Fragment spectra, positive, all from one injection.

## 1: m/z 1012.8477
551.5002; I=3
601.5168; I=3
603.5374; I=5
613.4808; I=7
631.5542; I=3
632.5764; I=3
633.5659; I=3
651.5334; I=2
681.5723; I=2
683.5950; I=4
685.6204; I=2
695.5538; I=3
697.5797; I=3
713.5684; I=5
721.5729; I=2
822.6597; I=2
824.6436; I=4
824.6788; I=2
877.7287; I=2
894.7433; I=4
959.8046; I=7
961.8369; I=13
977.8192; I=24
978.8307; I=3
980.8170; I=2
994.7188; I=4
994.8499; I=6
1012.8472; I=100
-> No annotation. RT = 9.6 min

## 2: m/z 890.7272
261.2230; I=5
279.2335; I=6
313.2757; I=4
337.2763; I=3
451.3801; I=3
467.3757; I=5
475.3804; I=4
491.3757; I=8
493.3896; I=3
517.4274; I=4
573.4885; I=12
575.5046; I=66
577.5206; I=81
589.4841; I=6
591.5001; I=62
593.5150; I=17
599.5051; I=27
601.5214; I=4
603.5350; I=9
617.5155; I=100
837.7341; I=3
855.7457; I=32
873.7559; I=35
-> Peaks explained: 617.5155 C39H69O5+, 577.5206 C37H69O4+. Ion formula probably C57H96NO6+. RT = 9.7 min

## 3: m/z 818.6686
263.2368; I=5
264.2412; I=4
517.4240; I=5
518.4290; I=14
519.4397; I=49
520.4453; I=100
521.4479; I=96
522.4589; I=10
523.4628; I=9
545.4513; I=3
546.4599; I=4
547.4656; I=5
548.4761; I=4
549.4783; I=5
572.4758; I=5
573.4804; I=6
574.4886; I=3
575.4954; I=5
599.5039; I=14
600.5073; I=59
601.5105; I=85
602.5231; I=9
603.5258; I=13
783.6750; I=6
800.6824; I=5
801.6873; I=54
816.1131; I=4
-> Unassigned. RT = 9.7 min

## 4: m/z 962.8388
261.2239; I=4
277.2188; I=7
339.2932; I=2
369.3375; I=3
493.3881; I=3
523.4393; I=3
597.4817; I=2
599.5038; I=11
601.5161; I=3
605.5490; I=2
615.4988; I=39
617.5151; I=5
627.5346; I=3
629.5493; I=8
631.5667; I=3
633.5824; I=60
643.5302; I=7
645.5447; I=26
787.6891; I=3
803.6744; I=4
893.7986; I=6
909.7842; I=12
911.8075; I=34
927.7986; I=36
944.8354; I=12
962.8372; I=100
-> The ion is C59H112NO8+. Class: Glycerolipids. Confidence 0.91. RT = 9.8 min

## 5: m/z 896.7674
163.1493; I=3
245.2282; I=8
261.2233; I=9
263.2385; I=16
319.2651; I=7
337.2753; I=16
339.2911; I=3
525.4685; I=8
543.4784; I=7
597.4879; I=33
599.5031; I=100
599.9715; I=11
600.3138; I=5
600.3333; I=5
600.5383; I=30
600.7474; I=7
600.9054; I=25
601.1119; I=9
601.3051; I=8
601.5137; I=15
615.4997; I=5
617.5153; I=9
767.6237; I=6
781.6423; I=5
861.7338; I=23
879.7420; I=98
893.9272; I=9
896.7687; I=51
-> Main product ions: 879.7420 C57H99O6+, 599.5031 C39H67O4+. The ion is C57H102NO6+. Class: Glycerolipids. Confidence 1.00. RT = 10.0 min

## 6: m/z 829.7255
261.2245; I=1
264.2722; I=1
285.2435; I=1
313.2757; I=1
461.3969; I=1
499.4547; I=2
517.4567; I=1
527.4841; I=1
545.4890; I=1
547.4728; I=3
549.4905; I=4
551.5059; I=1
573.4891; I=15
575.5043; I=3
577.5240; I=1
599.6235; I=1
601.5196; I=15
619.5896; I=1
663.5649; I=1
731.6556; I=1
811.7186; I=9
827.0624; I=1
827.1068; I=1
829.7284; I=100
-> C53H97O6+; most likely C53H96O6 as [M+H]+. No structure assigned. Class: Glycerolipids. Confidence 0.97. RT = 10.1 min

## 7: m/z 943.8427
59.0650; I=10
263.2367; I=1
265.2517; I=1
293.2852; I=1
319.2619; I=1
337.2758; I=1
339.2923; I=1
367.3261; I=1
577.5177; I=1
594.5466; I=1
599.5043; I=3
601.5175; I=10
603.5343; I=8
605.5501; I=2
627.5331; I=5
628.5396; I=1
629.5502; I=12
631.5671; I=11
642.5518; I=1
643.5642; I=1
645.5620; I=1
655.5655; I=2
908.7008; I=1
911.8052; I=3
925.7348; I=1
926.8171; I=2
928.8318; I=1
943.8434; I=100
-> The ion is C59H111N2O6+. This ion alone may not settle the call. Confidence 0.98. RT = 10.7 min

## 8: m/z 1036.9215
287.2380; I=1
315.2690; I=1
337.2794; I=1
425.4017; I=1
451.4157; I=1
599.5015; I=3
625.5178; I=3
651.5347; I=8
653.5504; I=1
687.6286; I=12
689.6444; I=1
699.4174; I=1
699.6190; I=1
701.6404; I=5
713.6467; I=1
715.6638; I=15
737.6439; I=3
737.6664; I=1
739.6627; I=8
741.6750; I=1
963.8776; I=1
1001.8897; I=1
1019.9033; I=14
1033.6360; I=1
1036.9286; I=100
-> Fragment formulas: 1019.9033 C67H119O6+, 739.6627 C49H87O4+, 715.6638 C47H87O4+, 687.6286 C45H83O4+, 651.5347 C43H71O4+, 625.5178 C41H69O4+. C67H122NO6+; most likely C67H118O6 as [M+NH4]+. No structure assigned. Class: Glycerolipids. Confidence 0.94. RT = 11.3 min

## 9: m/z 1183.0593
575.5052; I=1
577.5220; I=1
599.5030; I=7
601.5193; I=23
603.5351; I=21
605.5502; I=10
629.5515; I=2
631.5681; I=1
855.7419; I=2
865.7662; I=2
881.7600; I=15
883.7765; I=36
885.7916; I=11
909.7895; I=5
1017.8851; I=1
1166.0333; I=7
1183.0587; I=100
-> Main product ions: 1166.0333 C75H137O8+, 885.7916 C57H105O6+, 883.7765 C57H103O6+, 881.7600 C57H101O6+. C75H140NO8+; most likely C75H136O8 as [M+NH4]+. No structure assigned. Class: Glycerolipids. Confidence 0.94. RT = 11.4 min

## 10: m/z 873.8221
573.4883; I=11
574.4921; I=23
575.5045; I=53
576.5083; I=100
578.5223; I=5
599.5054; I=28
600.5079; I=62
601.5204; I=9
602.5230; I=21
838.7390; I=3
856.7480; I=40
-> Unknown. RT = 11.5 min

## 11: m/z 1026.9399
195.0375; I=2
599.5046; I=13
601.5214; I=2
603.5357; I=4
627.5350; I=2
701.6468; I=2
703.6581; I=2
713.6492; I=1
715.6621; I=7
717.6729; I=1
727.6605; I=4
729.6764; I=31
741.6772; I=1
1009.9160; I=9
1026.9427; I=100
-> Fragments: 1009.9160 C66H121O6+, 729.6764 C48H89O4+, 599.5046 C39H67O4+. C66H124NO6+; most likely C66H120O6 as [M+NH4]+. No structure assigned. Class: Glycerolipids. Confidence 0.92. RT = 11.5 min

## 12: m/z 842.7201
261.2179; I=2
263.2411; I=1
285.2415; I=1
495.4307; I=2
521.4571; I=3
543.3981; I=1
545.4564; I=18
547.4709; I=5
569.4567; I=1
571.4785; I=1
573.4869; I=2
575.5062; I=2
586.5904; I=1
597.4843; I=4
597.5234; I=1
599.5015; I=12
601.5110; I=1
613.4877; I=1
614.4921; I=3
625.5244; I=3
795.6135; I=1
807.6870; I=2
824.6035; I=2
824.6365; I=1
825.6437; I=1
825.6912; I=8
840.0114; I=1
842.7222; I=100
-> Fragment formulas: 547.4709 C35H63O4+, 545.4564 C35H61O4+, 521.4571 C33H61O4+. The ion is C53H96NO6+. Class: Glycerolipids. Confidence 1.00. RT = 11.8 min

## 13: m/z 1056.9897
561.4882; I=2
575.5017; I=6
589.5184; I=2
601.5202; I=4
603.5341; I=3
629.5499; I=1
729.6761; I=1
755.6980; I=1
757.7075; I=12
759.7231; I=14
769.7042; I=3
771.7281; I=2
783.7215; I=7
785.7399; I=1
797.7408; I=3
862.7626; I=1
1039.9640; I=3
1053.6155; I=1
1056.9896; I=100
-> Assigned ions: 1039.9640 C68H127O6+, 783.7215 C52H95O4+, 759.7231 C50H95O4+, 757.7075 C50H93O4+, 603.5341 C39H71O4+, 601.5202 C39H69O4+. Ion formula probably C68H130NO6+. RT = 12.0 min

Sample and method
Organism listed for the study: Homo sapiens/Rattus norvegicus
Study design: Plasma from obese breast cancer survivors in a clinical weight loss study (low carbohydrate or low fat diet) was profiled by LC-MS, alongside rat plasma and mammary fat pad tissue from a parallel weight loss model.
Method: QTOF positive mode
Project: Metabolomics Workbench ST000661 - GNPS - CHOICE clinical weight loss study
